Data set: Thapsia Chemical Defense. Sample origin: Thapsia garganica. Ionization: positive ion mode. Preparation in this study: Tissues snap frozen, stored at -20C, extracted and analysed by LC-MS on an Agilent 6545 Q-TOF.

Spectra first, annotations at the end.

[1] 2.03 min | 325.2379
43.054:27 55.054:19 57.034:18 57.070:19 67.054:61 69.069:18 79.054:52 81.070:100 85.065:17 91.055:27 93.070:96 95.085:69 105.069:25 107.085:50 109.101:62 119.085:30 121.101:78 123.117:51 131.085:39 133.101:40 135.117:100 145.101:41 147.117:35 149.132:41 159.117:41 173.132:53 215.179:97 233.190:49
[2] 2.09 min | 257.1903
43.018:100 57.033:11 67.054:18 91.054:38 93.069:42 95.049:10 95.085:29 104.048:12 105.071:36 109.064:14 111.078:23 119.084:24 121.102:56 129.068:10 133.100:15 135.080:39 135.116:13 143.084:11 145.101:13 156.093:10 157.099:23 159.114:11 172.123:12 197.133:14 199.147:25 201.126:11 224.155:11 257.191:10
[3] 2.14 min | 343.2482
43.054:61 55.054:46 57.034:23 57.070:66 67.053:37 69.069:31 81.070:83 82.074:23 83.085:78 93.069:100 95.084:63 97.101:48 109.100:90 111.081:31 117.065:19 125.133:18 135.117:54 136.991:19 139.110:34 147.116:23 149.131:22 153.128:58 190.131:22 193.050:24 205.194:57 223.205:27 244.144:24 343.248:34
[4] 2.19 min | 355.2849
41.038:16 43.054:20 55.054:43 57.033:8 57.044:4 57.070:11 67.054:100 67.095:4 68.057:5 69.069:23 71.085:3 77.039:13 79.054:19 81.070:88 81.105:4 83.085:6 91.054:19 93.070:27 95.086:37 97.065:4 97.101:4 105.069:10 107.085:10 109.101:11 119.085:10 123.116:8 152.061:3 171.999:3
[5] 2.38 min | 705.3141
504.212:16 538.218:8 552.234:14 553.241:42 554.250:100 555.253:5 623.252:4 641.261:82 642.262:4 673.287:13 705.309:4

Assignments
1 (325.2379): The ion is C19H33O4+.
Assigned peaks: 43.054: C3H7+ | 55.054: C4H7+ | 57.034: C3H5O+ | 57.070: C4H9+ | 67.054: C5H7+ | 69.069: C5H9+ | 79.054: C6H7+ | 81.070: C6H9+ | 85.065: C5H9O+ | 91.055: C7H7+ | 93.070: C7H9+ | 95.085: C7H11+ | 105.069: C8H9+ | 107.085: C8H11+ | 109.101: C8H13+ | 119.085: C9H11+ | 121.101: C9H13+ | 123.117: C9H15+ | 131.085: C10H11+ | 133.101: C10H13+ | 135.117: C10H15+ | 145.101: C11H13+ | 147.117: C11H15+ | 149.132: C11H17+ | 159.117: C12H15+ | 173.132: C13H17+ | 215.179: C16H23+ | 233.190: C16H25O+ loss of C3H8O3
2 (257.1903): The ion is C18H25O+.
Assigned peaks: 43.018: C2H3O+ | 57.033: C3H5O+ | 67.054: C5H7+ | 91.054: C7H7+ | 93.069: C7H9+ | 95.049: C6H7O+ | 95.085: C7H11+ | 109.064: C7H9O+ | 119.084: C9H11+ | 121.102: C9H13+ | 133.100: C10H13+ | 135.080: C9H11O+ | 135.116: C10H15+ | 143.084: C11H11+ | 145.101: C11H13+ | 156.093: C12H12+• | 172.123: C13H16+• | 199.147: C15H19+ loss of C3H6O | 201.126: C14H17O+ loss of C4H8 | 224.155: C17H20+• | 257.191: precursor
Candidates, with the chance of each: CC(=O)C=CC=C(C)C=CC1=C(C)C=CCC1(C)C as [M+H]+ (in silico), p=10% | CC(=O)C=CC=C(C)C=CC1=C(C)C(O)CCC1(C)C as [M+H-H2O]+, p=9% | none of these, p=81%
3 (343.2482): Ion C19H35O5+, likely [M+H]+ of C19H34O5; structure open.
Assigned peaks: 43.054: C3H7+ | 55.054: C4H7+ | 57.034: C3H5O+ | 57.070: C4H9+ | 67.053: C5H7+ | 69.069: C5H9+ | 81.070: C6H9+ | 83.085: C6H11+ | 93.069: C7H9+ | 95.084: C7H11+ | 97.101: C7H13+ | 109.100: C8H13+ | 111.081: C7H11O+ | 135.117: C10H15+ | 139.110: C9H15O+ | 147.116: C11H15+ | 149.131: C11H17+ | 153.128: C10H17O+ | 205.194: C15H25+ | 223.205: C15H27O+ | 343.248: precursor
4 (355.2849): [M+H]+ of C21H38O4. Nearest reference: MG 18:2; the fit is partial. (monoacylglycerol).
Assigned peaks: 55.054: C4H7+ | 57.033: C3H5O+ | 57.070: C4H9+ | 67.054: C5H7+ | 69.069: C5H9+ | 71.085: C5H11+ | 79.054: C6H7+ | 81.070: C6H9+ | 83.085: C6H11+ | 91.054: C7H7+ | 93.070: C7H9+ | 95.086: C7H11+ | 97.065: C6H9O+ | 97.101: C7H13+ | 105.069: C8H9+ | 107.085: C8H11+ | 109.101: C8H13+ | 119.085: C9H11+
5 (705.3141): Not annotated.
